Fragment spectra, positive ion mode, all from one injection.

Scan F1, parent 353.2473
Ion at 83.0857, int. 15 <C6H11+>
Ion at 95.0855, int. 14 <C7H11+>
Ion at 143.0856, int. 33 <C11H11+>
Ion at 145.1013, int. 13 <C11H13+>
Ion at 157.1012, int. 18 <C12H13+ (C12H20O2 lost)>
Ion at 169.1012, int. 13 <C13H13+ (C11H20O2 lost)>
Ion at 171.1168, int. 10 <C13H15+ (C11H18O2 lost)>
Ion at 183.1169, int. 13 <C14H15+ (C10H18O2 lost)>
Ion at 185.1327, int. 9 <C14H17+ (C10H16O2 lost)>
Ion at 193.1009, int. 7 <C15H13+ (C9H20O2 lost)>
Ion at 197.1324, int. 11 <C15H17+ (C9H16O2 lost)>
Ion at 199.1482, int. 10 <C15H19+ (C9H14O2 lost)>
Ion at 209.1325, int. 17 <C16H17+ (C8H16O2 lost)>
Ion at 211.1479, int. 10 <C16H19+ (C8H14O2 lost)>
Ion at 223.1481, int. 8 <C17H19+ (C7H14O2 lost)>
Ion at 225.1638, int. 25 <C17H21+ (C7H12O2 lost)>
Ion at 227.1431, int. 13 <C16H19O+ (C8H14O lost)>
Ion at 235.1482, int. 69 <C18H19+ (C6H14O2 lost)>
Ion at 245.1536, int. 21 <C16H21O2+ (C8H12 lost)>
Ion at 249.1637, int. 10 <C19H21+ (C5H12O2 lost)>
Ion at 253.1586, int. 54 <C18H21O+ (C6H12O lost)>
Ion at 261.1638, int. 8
Ion at 271.1691, int. 62 <C18H23O2+ (C6H10 lost)>
Ion at 285.1845, int. 20 <C19H25O2+ (C5H8 lost)>
Ion at 297.1846, int. 28 <C20H25O2+ (C4H8 lost)>
Ion at 317.2263, int. 37 <C24H29+ (2 H2O lost)>
Ion at 335.2369, int. 54 <C24H31O+ (H2O lost)>
Ion at 353.2490, int. 100 <C24H33O2+ (precursor)>
Call: Composition C24H33O2+; not identified further. Likely class: Steroids and steroid derivatives. tR 271 s.

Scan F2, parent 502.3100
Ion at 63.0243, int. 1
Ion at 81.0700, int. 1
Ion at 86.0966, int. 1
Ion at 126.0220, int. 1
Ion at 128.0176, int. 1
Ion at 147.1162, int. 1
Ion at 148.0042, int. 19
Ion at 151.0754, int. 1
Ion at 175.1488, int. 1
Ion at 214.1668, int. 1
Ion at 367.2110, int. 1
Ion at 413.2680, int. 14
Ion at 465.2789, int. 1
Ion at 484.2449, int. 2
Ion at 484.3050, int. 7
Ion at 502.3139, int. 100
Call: Unassigned. tR 275 s.

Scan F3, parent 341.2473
Ion at 81.0700, int. 6 <C6H9+>
Ion at 93.0698, int. 6 <C7H9+>
Ion at 95.0855, int. 7 <C7H11+>
Ion at 105.0699, int. 7 <C8H9+>
Ion at 107.0855, int. 9 <C8H11+>
Ion at 109.1012, int. 4 <C8H13+>
Ion at 119.0854, int. 8 <C9H11+>
Ion at 121.1012, int. 6 <C9H13+>
Ion at 133.1012, int. 7 <C10H13+>
Ion at 135.1167, int. 4 <C10H15+>
Ion at 145.1013, int. 6 <C11H13+ (C12H20O2 lost)>
Ion at 147.1169, int. 7 <C11H15+ (C12H18O2 lost)>
Ion at 157.1013, int. 4 <C12H13+ (C11H20O2 lost)>
Ion at 159.1169, int. 12 <C12H15+ (C11H18O2 lost)>
Ion at 161.1326, int. 6 <C12H17+ (C11H16O2 lost)>
Ion at 171.1169, int. 15 <C13H15+ (C10H18O2 lost)>
Ion at 173.1326, int. 7 <C13H17+ (C10H16O2 lost)>
Ion at 185.1324, int. 8 <C14H17+ (C9H16O2 lost)>
Ion at 187.1485, int. 4 <C14H19+ (C9H14O2 lost)>
Ion at 199.1480, int. 10 <C15H19+ (C8H14O2 lost)>
Ion at 213.1279, int. 9 <C15H17O+ (C8H16O lost)>
Ion at 213.1637, int. 15 <C16H21+ (C7H12O2 lost)>
Ion at 231.1382, int. 9 <C15H19O2+ (C8H14 lost)>
Ion at 279.2104, int. 6 <C21H27+ (C2H6O2 lost)>
Ion at 281.2261, int. 18 <C21H29+ (C2H4O2 lost)>
Ion at 305.2260, int. 5 <C23H29+ (2 H2O lost)>
Ion at 323.2368, int. 12 <C23H31O+ (H2O lost)>
Ion at 341.2477, int. 100 <C23H33O2+ (precursor)>
Call: Composition C23H33O2+; not identified further. Likely class: Steroids and steroid derivatives. tR 270 s.

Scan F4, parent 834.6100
Ion at 55.0548, int. 11 <C4H7+>
Ion at 56.0500, int. 11 <C3H6N+>
Ion at 60.0449, int. 3
Ion at 69.0702, int. 6 <C5H9+>
Ion at 70.0655, int. 74 <C4H8N+>
Ion at 72.0812, int. 77 <C4H10N+>
Ion at 74.0604, int. 9 <C3H8NO+>
Ion at 84.0445, int. 33 <C4H6NO+>
Ion at 84.0810, int. 50 <C5H10N+>
Ion at 85.0844, int. 3
Ion at 86.0966, int. 100 <C5H12N+>
Ion at 87.0554, int. 9
Ion at 87.0999, int. 3
Ion at 91.0544, int. 7 <C7H7+>
Ion at 101.0709, int. 12
Ion at 102.0551, int. 12 <C4H8NO2+>
Ion at 104.0530, int. 7
Ion at 110.0715, int. 23
Ion at 120.0809, int. 42
Ion at 129.1023, int. 44
Ion at 130.0655, int. 7 <C9H8N+>
Ion at 130.1062, int. 3
Ion at 136.0758, int. 25 <C8H10NO+>
Ion at 159.0918, int. 19
Ion at 355.2637, int. 68 <C24H35O2+>
Ion at 356.2685, int. 6
Ion at 373.2744, int. 35 <C24H37O3+>
Ion at 426.3206, int. 3
Call: Composition C48H84NO10+; not identified further. Another ion of the same compound would help confirm this. tR 292 s.

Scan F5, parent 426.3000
Ion at 81.0701, int. 15 <C6H9+>
Ion at 90.0550, int. 99 <C3H8NO2+>
Ion at 93.0699, int. 11 <C7H9+>
Ion at 95.0855, int. 13 <C7H11+>
Ion at 105.0698, int. 11 <C8H9+>
Ion at 107.0856, int. 14 <C8H11+>
Ion at 109.1011, int. 9 <C8H13+>
Ion at 133.1012, int. 14 <C10H13+>
Ion at 145.1013, int. 12 <C11H13+>
Ion at 147.1172, int. 13 <C11H15+>
Ion at 157.1012, int. 12 <C12H13+>
Ion at 159.1172, int. 16 <C12H15+>
Ion at 171.1171, int. 11 <C13H15+>
Ion at 172.0968, int. 28 <C8H14NO3+>
Ion at 199.1490, int. 13 <C15H19+>
Ion at 209.1328, int. 43 <C16H17+>
Ion at 211.1483, int. 14 <C16H19+>
Ion at 213.1633, int. 26 <C16H21+>
Ion at 223.1479, int. 11 <C17H19+>
Ion at 225.1642, int. 14 <C17H21+>
Ion at 227.1429, int. 27 <C16H19O+ (C11H21NO2 lost)>
Ion at 227.1802, int. 13 <C17H23+ (C10H17NO3 lost)>
Ion at 243.1747, int. 6 <C17H23O+ (C10H17NO2 lost)>
Ion at 295.2418, int. 9 <C22H31+ (C5H9NO3 lost)>
Ion at 319.2416, int. 59 <C24H31+ (C3H9NO3 lost)>
Ion at 337.2526, int. 100 <C24H33O+ (C3H7NO2 lost)>
Ion at 338.2571, int. 11
Ion at 426.3005, int. 58 <C27H40NO3+ (precursor)>
Call: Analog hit: Ala-DCA | CC(NC(=O)CCC(C)C1CCC2C3CCC4CC(O)CCC4(C)C3CC(O)C12C)C(=O)O | [M+H-2H2O]+ | delta -2.0157 | -H2. That gives C27H40NO3+. The link is tentative. tR 275 s.

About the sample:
Species: Mus musculus
Mass spectrometer: Q Exactive
Preparation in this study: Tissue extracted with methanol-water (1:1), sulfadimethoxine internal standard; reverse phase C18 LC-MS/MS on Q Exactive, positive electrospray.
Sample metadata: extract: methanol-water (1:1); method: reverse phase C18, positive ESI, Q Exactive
Dataset: ABX 3D Mouse Plates 1-16
